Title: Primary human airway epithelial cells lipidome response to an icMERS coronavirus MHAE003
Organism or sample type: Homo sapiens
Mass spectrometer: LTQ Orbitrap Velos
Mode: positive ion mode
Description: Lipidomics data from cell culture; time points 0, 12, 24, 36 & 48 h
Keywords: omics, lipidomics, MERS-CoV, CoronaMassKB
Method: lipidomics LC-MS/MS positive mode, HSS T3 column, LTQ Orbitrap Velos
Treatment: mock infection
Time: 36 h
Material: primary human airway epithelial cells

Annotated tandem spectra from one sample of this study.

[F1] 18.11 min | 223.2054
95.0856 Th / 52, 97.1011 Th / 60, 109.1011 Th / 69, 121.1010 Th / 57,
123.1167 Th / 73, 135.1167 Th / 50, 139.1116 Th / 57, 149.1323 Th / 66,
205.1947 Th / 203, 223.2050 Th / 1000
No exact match. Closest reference: Lactobacillic acid, CCCCCCC1CC1CCCCCCCCCC(=O)O ([M+H-H2O]+ 279.2682), shifted by -56.0626 (-C4H8). That gives C15H27O+. Treat the relationship as a lead only.
Annotated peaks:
95.0856 C7H11+ loss of C8H16O
97.1011 C7H13+ loss of C8H14O
109.1011 C8H13+ loss of C7H14O
121.1010 C9H13+ loss of C6H14O
123.1167 C9H15+ loss of C6H12O
135.1167 C10H15+ loss of C5H12O
139.1116 C9H15O+ loss of C6H12
149.1323 C11H17+ loss of C4H10O
205.1947 C15H25+ loss of H2O
223.2050 C15H27O+ (precursor)

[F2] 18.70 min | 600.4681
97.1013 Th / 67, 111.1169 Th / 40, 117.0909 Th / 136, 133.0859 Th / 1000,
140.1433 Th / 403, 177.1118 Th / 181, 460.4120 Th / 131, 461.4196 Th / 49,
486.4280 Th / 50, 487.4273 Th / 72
The ion is C30H66NO10+. Class: Organooxygen compounds.
Annotated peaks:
97.1013 C7H13+
111.1169 C8H15+
117.0909 C6H13O2+
133.0859 C6H13O3+
177.1118 C8H17O4+
461.4196 C27H57O5+ loss of C3H9NO5

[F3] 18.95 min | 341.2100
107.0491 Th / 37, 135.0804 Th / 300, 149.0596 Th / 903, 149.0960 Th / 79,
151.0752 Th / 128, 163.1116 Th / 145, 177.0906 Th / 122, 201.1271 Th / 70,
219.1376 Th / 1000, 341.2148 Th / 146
Likely formula C22H28O3 ([M+H]+, ion C22H29O3+).
Annotated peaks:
135.0804 C9H11O+
149.0596 C9H9O2+ loss of C13H20O
149.0960 C10H13O+ loss of C12H16O2
151.0752 C9H11O2+ loss of C13H18O
163.1116 C11H15O+ loss of C11H14O2
177.0906 C11H13O2+ loss of C11H16O
201.1271 C14H17O+ loss of C8H12O2
219.1376 C14H19O2+ loss of C8H10O
341.2148 C22H29O3+ (precursor)

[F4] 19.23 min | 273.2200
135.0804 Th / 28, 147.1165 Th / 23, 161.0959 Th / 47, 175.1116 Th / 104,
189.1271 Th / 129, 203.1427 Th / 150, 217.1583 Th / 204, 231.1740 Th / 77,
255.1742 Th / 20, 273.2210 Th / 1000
Likely formula C19H28O ([M+H]+, ion C19H29O+). Class: Prenol lipids.
Annotated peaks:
135.0804 C9H11O+ loss of C10H18
147.1165 C11H15+ loss of C8H14O
161.0959 C11H13O+ loss of C8H16
175.1116 C12H15O+ loss of C7H14
189.1271 C13H17O+ loss of C6H12
203.1427 C14H19O+ loss of C5H10
217.1583 C15H21O+ loss of C4H8
231.1740 C16H23O+ loss of C3H6
273.2210 C19H29O+ (precursor)

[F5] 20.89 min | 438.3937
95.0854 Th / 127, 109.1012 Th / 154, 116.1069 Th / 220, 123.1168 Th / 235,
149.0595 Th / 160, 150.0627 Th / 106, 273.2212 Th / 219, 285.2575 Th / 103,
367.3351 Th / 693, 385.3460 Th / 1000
Ion formula probably C27H52NO3+.
Annotated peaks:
95.0854 C7H11+
109.1012 C8H13+
123.1168 C9H15+
149.0595 C9H9O2+
367.3351 C27H43+ loss of H9NO3
385.3460 C27H45O+ loss of 2 H2O + NH3
